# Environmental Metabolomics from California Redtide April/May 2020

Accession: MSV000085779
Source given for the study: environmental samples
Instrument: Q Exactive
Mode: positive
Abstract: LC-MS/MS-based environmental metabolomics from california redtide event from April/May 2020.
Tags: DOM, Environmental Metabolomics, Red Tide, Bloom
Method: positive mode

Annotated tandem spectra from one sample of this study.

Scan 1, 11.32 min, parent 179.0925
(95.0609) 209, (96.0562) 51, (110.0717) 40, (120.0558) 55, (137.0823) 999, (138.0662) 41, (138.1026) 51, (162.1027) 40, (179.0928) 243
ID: The ion is C8H11N4O+. Confidence 1.00.
Peak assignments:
- m/z 95.0609 C5H7N2+ loss of C3H4N2O
- m/z 96.0562 C4H6N3+ loss of C4H5NO
- m/z 110.0717 C5H8N3+ loss of C3H3NO
- m/z 120.0558 C6H6N3+ loss of C2H5NO
- m/z 137.0823 C6H9N4+ loss of C2H2O
- m/z 138.0662 C6H8N3O+ loss of C2H3N
- m/z 179.0928 C8H11N4O+ (precursor)

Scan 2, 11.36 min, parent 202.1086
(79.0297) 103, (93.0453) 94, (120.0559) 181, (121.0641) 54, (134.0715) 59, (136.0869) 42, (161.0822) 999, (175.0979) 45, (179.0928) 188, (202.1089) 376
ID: The ion is C10H12N5+. Confidence 0.99.
Peak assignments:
- m/z 79.0297 C4H3N2+
- m/z 93.0453 C5H5N2+
- m/z 120.0559 C6H6N3+ loss of C4H6N2
- m/z 134.0715 C7H8N3+ loss of C3H4N2
- m/z 136.0869 C7H10N3+ loss of C3H2N2
- m/z 161.0822 C8H9N4+ loss of C2H3N
- m/z 175.0979 C9H11N4+ loss of HCN
- m/z 202.1089 C10H12N5+ (precursor)

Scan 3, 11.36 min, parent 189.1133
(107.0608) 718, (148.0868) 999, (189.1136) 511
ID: The ion is C10H13N4+. Confidence 0.99.
Peak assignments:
- m/z 107.0608 C6H7N2+ loss of C4H6N2
- m/z 148.0868 C8H10N3+ loss of C2H3N
- m/z 189.1136 C10H13N4+ (precursor)

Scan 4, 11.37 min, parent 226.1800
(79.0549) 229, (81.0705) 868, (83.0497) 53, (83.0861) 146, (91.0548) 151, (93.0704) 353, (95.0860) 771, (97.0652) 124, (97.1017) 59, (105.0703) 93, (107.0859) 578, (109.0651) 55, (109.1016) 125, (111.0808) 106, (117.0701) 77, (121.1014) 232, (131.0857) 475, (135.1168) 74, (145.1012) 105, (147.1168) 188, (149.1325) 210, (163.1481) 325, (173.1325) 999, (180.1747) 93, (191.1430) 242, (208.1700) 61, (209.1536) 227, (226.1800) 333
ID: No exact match. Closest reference: Brassylic acid, O=C(O)CCCCCCCCCCCC(=O)O ([M+H-H2O]+ 227.1642), shifted by -0.9840 (+HN -O). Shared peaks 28, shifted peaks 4. Ion formula C13H24NO2+. Likely change: O replaced by NH (such as acid to amide). Treat the relationship as a lead only.
Peak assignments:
- m/z 79.0549 C6H7+
- m/z 81.0705 C6H9+
- m/z 83.0497 C5H7O+
- m/z 83.0861 C6H11+
- m/z 91.0548 C7H7+
- m/z 93.0704 C7H9+
- m/z 95.0860 C7H11+
- m/z 97.0652 C6H9O+
- m/z 97.1017 C7H13+
- m/z 105.0703 C8H9+
- m/z 107.0859 C8H11+
- m/z 109.1016 C8H13+
- m/z 111.0808 C7H11O+
- m/z 117.0701 C9H9+
- m/z 131.0857 C10H11+ loss of C3H13NO2
- m/z 135.1168 C10H15+ loss of C3H9NO2
- m/z 145.1012 C11H13+ loss of C2H11NO2
- m/z 147.1168 C11H15+ loss of C2H9NO2
- m/z 149.1325 C11H17+ loss of C2H7NO2
- m/z 163.1481 C12H19+ loss of CH5NO2
- m/z 173.1325 C13H17+ loss of 2 H2O + NH3
- m/z 180.1747 C12H22N+ loss of CH2O2
- m/z 191.1430 C13H19O+ loss of H2O + NH3
- m/z 208.1700 C13H22NO+ loss of H2O
- m/z 209.1536 C13H21O2+ loss of NH3
- m/z 226.1800 C13H24NO2+ (precursor)

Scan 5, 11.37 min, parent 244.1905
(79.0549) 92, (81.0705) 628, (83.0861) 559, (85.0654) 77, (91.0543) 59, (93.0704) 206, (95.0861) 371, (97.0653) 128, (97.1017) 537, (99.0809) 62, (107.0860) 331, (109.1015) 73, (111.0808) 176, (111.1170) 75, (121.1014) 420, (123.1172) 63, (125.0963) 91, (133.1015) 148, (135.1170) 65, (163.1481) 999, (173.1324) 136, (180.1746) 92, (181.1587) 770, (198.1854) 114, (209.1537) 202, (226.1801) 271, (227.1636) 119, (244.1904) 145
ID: The ion is C13H26NO3+. Confidence 1.00.
Peak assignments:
- m/z 79.0549 C6H7+
- m/z 81.0705 C6H9+
- m/z 83.0861 C6H11+
- m/z 85.0654 C5H9O+
- m/z 91.0543 C7H7+
- m/z 93.0704 C7H9+
- m/z 95.0861 C7H11+
- m/z 97.0653 C6H9O+
- m/z 97.1017 C7H13+
- m/z 99.0809 C6H11O+
- m/z 107.0860 C8H11+
- m/z 109.1015 C8H13+
- m/z 111.0808 C7H11O+
- m/z 111.1170 C8H15+
- m/z 123.1172 C9H15+
- m/z 125.0963 C8H13O+
- m/z 133.1015 C10H13+
- m/z 135.1170 C10H15+
- m/z 163.1481 C12H19+ loss of CH7NO3
- m/z 173.1324 C13H17+ loss of H9NO3
- m/z 180.1746 C12H22N+ loss of CH2O2 + H2O
- m/z 181.1587 C12H21O+ loss of CH5NO2
- m/z 198.1854 C12H24NO+ loss of CH2O2
- m/z 209.1537 C13H21O2+ loss of H2O + NH3
- m/z 226.1801 C13H24NO2+ loss of H2O
- m/z 244.1904 C13H26NO3+ (precursor)

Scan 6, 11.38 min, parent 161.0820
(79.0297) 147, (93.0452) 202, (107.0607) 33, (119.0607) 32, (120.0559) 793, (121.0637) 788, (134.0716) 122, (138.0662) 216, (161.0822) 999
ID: The ion is C8H9N4+. Confidence 1.00.
Peak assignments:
- m/z 79.0297 C4H3N2+ loss of C4H6N2
- m/z 93.0452 C5H5N2+ loss of C3H4N2
- m/z 107.0607 C6H7N2+ loss of C2H2N2
- m/z 119.0607 C7H7N2+ loss of CH2N2
- m/z 120.0559 C6H6N3+ loss of C2H3N
- m/z 121.0637 C6H7N3+•
- m/z 134.0716 C7H8N3+ loss of HCN
- m/z 161.0822 C8H9N4+ (precursor)

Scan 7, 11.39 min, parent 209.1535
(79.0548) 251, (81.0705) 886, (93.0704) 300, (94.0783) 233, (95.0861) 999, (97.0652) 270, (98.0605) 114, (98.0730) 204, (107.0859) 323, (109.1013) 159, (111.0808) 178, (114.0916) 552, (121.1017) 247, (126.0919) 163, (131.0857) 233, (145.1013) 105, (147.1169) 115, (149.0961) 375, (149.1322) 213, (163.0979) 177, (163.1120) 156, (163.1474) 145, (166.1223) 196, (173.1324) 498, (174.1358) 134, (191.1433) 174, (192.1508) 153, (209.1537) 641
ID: The ion is C13H21O2+. Confidence 1.00.
Peak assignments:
- m/z 79.0548 C6H7+
- m/z 81.0705 C6H9+
- m/z 93.0704 C7H9+
- m/z 95.0861 C7H11+
- m/z 97.0652 C6H9O+
- m/z 107.0859 C8H11+
- m/z 109.1013 C8H13+
- m/z 111.0808 C7H11O+ loss of C6H10O
- m/z 131.0857 C10H11+ loss of C3H10O2
- m/z 145.1013 C11H13+ loss of C2H8O2
- m/z 147.1169 C11H15+ loss of C2H6O2
- m/z 149.0961 C10H13O+ loss of C3H8O
- m/z 149.1322 C11H17+ loss of C2H4O2
- m/z 163.1120 C11H15O+ loss of C2H6O
- m/z 173.1324 C13H17+ loss of 2 H2O
- m/z 191.1433 C13H19O+ loss of H2O
- m/z 192.1508 C13H20O+•
- m/z 209.1537 C13H21O2+ (precursor)

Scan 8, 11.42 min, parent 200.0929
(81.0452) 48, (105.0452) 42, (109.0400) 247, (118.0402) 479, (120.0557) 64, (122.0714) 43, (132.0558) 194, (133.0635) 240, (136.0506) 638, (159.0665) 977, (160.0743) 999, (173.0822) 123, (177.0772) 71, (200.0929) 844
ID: The ion is C10H10N5+. Confidence 0.93.
Peak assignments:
- m/z 81.0452 C4H5N2+
- m/z 105.0452 C6H5N2+ loss of C4H5N3
- m/z 118.0402 C6H4N3+ loss of C4H6N2
- m/z 120.0557 C6H6N3+ loss of C4H4N2
- m/z 122.0714 C6H8N3+ loss of C4H2N2
- m/z 132.0558 C7H6N3+ loss of C3H4N2
- m/z 133.0635 C7H7N3+•
- m/z 159.0665 C8H7N4+ loss of C2H3N
- m/z 160.0743 C8H8N4+•
- m/z 173.0822 C9H9N4+ loss of HCN
- m/z 200.0929 C10H10N5+ (precursor)

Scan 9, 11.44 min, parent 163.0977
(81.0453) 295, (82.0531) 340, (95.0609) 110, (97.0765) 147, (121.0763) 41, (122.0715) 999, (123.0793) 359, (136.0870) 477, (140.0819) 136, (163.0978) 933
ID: The ion is C8H11N4+. Confidence 1.00.
Peak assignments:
- m/z 81.0453 C4H5N2+ loss of C4H6N2
- m/z 95.0609 C5H7N2+ loss of C3H4N2
- m/z 97.0765 C5H9N2+ loss of C3H2N2
- m/z 121.0763 C7H9N2+ loss of CH2N2
- m/z 122.0715 C6H8N3+ loss of C2H3N
- m/z 136.0870 C7H10N3+ loss of HCN
- m/z 163.0978 C8H11N4+ (precursor)

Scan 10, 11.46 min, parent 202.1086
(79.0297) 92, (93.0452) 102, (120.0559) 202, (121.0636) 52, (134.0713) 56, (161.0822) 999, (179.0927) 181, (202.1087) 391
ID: The ion is C10H12N5+. Confidence 0.99.
Peak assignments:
- m/z 79.0297 C4H3N2+
- m/z 93.0452 C5H5N2+
- m/z 120.0559 C6H6N3+ loss of C4H6N2
- m/z 134.0713 C7H8N3+ loss of C3H4N2
- m/z 161.0822 C8H9N4+ loss of C2H3N
- m/z 202.1087 C10H12N5+ (precursor)

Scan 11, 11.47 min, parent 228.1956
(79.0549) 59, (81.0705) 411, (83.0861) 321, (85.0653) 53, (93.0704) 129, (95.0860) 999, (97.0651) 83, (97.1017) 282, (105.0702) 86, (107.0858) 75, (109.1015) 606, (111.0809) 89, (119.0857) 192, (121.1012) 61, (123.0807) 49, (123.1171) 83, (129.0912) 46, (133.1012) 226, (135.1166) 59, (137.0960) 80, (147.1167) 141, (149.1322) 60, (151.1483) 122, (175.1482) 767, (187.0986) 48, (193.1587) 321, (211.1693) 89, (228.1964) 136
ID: The ion is C13H26NO2+. Confidence 1.00.
Peak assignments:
- m/z 79.0549 C6H7+
- m/z 81.0705 C6H9+
- m/z 83.0861 C6H11+
- m/z 85.0653 C5H9O+
- m/z 93.0704 C7H9+
- m/z 95.0860 C7H11+
- m/z 97.0651 C6H9O+
- m/z 97.1017 C7H13+
- m/z 105.0702 C8H9+
- m/z 107.0858 C8H11+
- m/z 109.1015 C8H13+
- m/z 111.0809 C7H11O+
- m/z 119.0857 C9H11+
- m/z 123.1171 C9H15+
- m/z 129.0912 C7H13O2+ loss of C6H13N
- m/z 133.1012 C10H13+ loss of C3H13NO2
- m/z 135.1166 C10H15+ loss of C3H11NO2
- m/z 147.1167 C11H15+ loss of C2H11NO2
- m/z 149.1322 C11H17+ loss of C2H9NO2
- m/z 151.1483 C11H19+ loss of C2H7NO2
- m/z 175.1482 C13H19+ loss of 2 H2O + NH3
- m/z 193.1587 C13H21O+ loss of H2O + NH3
- m/z 211.1693 C13H23O2+ loss of NH3
- m/z 228.1964 C13H26NO2+ (precursor)

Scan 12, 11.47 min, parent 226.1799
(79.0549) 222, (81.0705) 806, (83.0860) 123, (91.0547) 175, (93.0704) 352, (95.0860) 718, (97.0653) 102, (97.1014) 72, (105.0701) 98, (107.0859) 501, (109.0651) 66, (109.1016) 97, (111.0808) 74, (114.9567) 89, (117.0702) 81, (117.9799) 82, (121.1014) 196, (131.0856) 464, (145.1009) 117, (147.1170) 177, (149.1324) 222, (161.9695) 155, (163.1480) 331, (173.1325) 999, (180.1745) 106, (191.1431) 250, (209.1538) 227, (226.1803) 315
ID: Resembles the [M+H-H2O]+ spectrum of Brassylic acid (O=C(O)CCCCCCCCCCCC(=O)O, m/z 227.1642); the precursor differs by +HN -O. (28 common, 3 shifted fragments) Ion formula C13H24NO2+. Treat the relationship as a lead only.
Peak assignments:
- m/z 79.0549 C6H7+
- m/z 81.0705 C6H9+
- m/z 83.0860 C6H11+
- m/z 91.0547 C7H7+
- m/z 93.0704 C7H9+
- m/z 95.0860 C7H11+
- m/z 97.0653 C6H9O+
- m/z 97.1014 C7H13+
- m/z 105.0701 C8H9+
- m/z 107.0859 C8H11+
- m/z 109.1016 C8H13+
- m/z 111.0808 C7H11O+
- m/z 117.0702 C9H9+
- m/z 131.0856 C10H11+ loss of C3H13NO2
- m/z 145.1009 C11H13+ loss of C2H11NO2
- m/z 147.1170 C11H15+ loss of C2H9NO2
- m/z 149.1324 C11H17+ loss of C2H7NO2
- m/z 163.1480 C12H19+ loss of CH5NO2
- m/z 173.1325 C13H17+ loss of 2 H2O + NH3
- m/z 180.1745 C12H22N+ loss of CH2O2
- m/z 191.1431 C13H19O+ loss of H2O + NH3
- m/z 209.1538 C13H21O2+ loss of NH3
- m/z 226.1803 C13H24NO2+ (precursor)

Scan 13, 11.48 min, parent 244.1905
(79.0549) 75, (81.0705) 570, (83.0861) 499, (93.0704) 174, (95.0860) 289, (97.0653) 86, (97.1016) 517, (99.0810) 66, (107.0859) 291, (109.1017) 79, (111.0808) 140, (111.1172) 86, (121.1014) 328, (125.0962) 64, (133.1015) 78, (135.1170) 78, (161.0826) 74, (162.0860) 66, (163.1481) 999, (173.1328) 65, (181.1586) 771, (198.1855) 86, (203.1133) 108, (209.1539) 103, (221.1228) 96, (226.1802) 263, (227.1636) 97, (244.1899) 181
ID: The ion is C13H26NO3+. Confidence 1.00.
Peak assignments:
- m/z 79.0549 C6H7+
- m/z 81.0705 C6H9+
- m/z 83.0861 C6H11+
- m/z 93.0704 C7H9+
- m/z 95.0860 C7H11+
- m/z 97.0653 C6H9O+
- m/z 97.1016 C7H13+
- m/z 99.0810 C6H11O+
- m/z 107.0859 C8H11+
- m/z 109.1017 C8H13+
- m/z 111.0808 C7H11O+
- m/z 111.1172 C8H15+
- m/z 125.0962 C8H13O+
- m/z 133.1015 C10H13+
- m/z 135.1170 C10H15+
- m/z 163.1481 C12H19+ loss of CH7NO3
- m/z 173.1328 C13H17+ loss of H9NO3
- m/z 181.1586 C12H21O+ loss of CH5NO2
- m/z 198.1855 C12H24NO+ loss of CH2O2
- m/z 209.1539 C13H21O2+ loss of H2O + NH3
- m/z 226.1802 C13H24NO2+ loss of H2O
- m/z 244.1899 C13H26NO3+ (precursor)

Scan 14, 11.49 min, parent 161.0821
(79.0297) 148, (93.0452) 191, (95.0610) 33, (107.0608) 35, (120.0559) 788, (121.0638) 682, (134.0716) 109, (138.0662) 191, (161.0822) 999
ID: The ion is C8H9N4+. Confidence 1.00.
Peak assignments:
- m/z 79.0297 C4H3N2+ loss of C4H6N2
- m/z 93.0452 C5H5N2+ loss of C3H4N2
- m/z 95.0610 C5H7N2+ loss of C3H2N2
- m/z 107.0608 C6H7N2+ loss of C2H2N2
- m/z 120.0559 C6H6N3+ loss of C2H3N
- m/z 121.0638 C6H7N3+•
- m/z 134.0716 C7H8N3+ loss of HCN
- m/z 161.0822 C8H9N4+ (precursor)

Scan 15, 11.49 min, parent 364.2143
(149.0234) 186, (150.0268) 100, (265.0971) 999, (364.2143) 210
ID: No annotation.

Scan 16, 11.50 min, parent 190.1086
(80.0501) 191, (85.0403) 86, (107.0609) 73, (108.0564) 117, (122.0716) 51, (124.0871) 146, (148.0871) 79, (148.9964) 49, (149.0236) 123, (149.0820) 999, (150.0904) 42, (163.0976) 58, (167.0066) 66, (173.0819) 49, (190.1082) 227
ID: The ion is C9H12N5+. Confidence 0.99.
Peak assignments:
- m/z 80.0501 C5H6N+
- m/z 107.0609 C6H7N2+ loss of C3H5N3
- m/z 108.0564 C5H6N3+ loss of C4H6N2
- m/z 122.0716 C6H8N3+ loss of C3H4N2
- m/z 124.0871 C6H10N3+ loss of C3H2N2
- m/z 148.0871 C8H10N3+ loss of CH2N2
- m/z 149.0820 C7H9N4+ loss of C2H3N
- m/z 163.0976 C8H11N4+ loss of HCN
- m/z 173.0819 C9H9N4+ loss of NH3
- m/z 190.1082 C9H12N5+ (precursor)

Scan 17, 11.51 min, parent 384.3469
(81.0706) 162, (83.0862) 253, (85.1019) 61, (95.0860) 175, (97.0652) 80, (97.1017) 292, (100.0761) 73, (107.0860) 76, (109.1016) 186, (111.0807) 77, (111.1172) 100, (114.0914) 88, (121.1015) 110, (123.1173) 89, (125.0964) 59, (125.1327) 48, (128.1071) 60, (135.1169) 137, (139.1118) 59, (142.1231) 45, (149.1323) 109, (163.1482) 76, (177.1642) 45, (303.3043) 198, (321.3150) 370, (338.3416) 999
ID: C23H46NO3+; most likely C23H45NO3 as [M+H]+. No structure assigned. Confidence 0.98.
Peak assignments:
- m/z 81.0706 C6H9+
- m/z 83.0862 C6H11+
- m/z 85.1019 C6H13+
- m/z 95.0860 C7H11+
- m/z 97.0652 C6H9O+
- m/z 97.1017 C7H13+
- m/z 100.0761 C5H10NO+
- m/z 107.0860 C8H11+
- m/z 109.1016 C8H13+
- m/z 111.0807 C7H11O+
- m/z 111.1172 C8H15+
- m/z 114.0914 C6H12NO+
- m/z 123.1173 C9H15+
- m/z 125.0964 C8H13O+
- m/z 125.1327 C9H17+
- m/z 128.1071 C7H14NO+
- m/z 135.1169 C10H15+
- m/z 139.1118 C9H15O+
- m/z 142.1231 C8H16NO+
- m/z 149.1323 C11H17+
- m/z 163.1482 C12H19+
- m/z 177.1642 C13H21+
- m/z 321.3150 C22H41O+ loss of CH5NO2
- m/z 338.3416 C22H44NO+ loss of CH2O2
Candidates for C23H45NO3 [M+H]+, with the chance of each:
- 14% 23-amino-23-oxotricosanoic acid, NC(=O)CCCCCCCCCCCCCCCCCCCCCC(=O)O
- 86% something else

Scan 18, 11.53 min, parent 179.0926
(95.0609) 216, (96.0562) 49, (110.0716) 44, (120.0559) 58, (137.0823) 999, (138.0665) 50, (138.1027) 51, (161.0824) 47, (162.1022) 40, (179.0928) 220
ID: The ion is C8H11N4O+. Confidence 0.96.
Peak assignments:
- m/z 95.0609 C5H7N2+ loss of C3H4N2O
- m/z 96.0562 C4H6N3+ loss of C4H5NO
- m/z 110.0716 C5H8N3+ loss of C3H3NO
- m/z 120.0559 C6H6N3+ loss of C2H5NO
- m/z 137.0823 C6H9N4+ loss of C2H2O
- m/z 138.0665 C6H8N3O+ loss of C2H3N
- m/z 161.0824 C8H9N4+ loss of H2O
- m/z 179.0928 C8H11N4O+ (precursor)

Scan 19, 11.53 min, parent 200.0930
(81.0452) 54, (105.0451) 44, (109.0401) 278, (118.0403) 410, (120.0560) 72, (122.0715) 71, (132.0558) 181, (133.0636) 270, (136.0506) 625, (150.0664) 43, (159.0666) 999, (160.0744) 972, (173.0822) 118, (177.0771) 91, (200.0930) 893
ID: The ion is C10H10N5+. Confidence 0.93.
Peak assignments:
- m/z 81.0452 C4H5N2+
- m/z 105.0451 C6H5N2+ loss of C4H5N3
- m/z 118.0403 C6H4N3+ loss of C4H6N2
- m/z 120.0560 C6H6N3+ loss of C4H4N2
- m/z 122.0715 C6H8N3+ loss of C4H2N2
- m/z 132.0558 C7H6N3+ loss of C3H4N2
- m/z 133.0636 C7H7N3+•
- m/z 159.0666 C8H7N4+ loss of C2H3N
- m/z 160.0744 C8H8N4+•
- m/z 173.0822 C9H9N4+ loss of HCN
- m/z 200.0930 C10H10N5+ (precursor)

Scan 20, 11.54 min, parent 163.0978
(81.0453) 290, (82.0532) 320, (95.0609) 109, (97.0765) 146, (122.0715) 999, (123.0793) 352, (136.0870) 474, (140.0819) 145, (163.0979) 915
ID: The ion is C8H11N4+. Confidence 1.00.
Peak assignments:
- m/z 81.0453 C4H5N2+ loss of C4H6N2
- m/z 95.0609 C5H7N2+ loss of C3H4N2
- m/z 97.0765 C5H9N2+ loss of C3H2N2
- m/z 122.0715 C6H8N3+ loss of C2H3N
- m/z 136.0870 C7H10N3+ loss of HCN
- m/z 163.0979 C8H11N4+ (precursor)

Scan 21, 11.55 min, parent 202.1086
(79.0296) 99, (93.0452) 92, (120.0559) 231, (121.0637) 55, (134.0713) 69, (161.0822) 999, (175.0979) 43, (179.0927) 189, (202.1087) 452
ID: The ion is C10H12N5+. Confidence 0.99.
Peak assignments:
- m/z 79.0296 C4H3N2+
- m/z 93.0452 C5H5N2+
- m/z 120.0559 C6H6N3+ loss of C4H6N2
- m/z 134.0713 C7H8N3+ loss of C3H4N2
- m/z 161.0822 C8H9N4+ loss of C2H3N
- m/z 175.0979 C9H11N4+ loss of HCN
- m/z 202.1087 C10H12N5+ (precursor)

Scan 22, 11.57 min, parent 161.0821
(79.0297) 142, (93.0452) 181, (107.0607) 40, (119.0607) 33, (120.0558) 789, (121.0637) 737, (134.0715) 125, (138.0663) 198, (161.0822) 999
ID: The ion is C8H9N4+. Confidence 1.00.
Peak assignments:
- m/z 79.0297 C4H3N2+ loss of C4H6N2
- m/z 93.0452 C5H5N2+ loss of C3H4N2
- m/z 107.0607 C6H7N2+ loss of C2H2N2
- m/z 119.0607 C7H7N2+ loss of CH2N2
- m/z 120.0558 C6H6N3+ loss of C2H3N
- m/z 121.0637 C6H7N3+•
- m/z 134.0715 C7H8N3+ loss of HCN
- m/z 161.0822 C8H9N4+ (precursor)
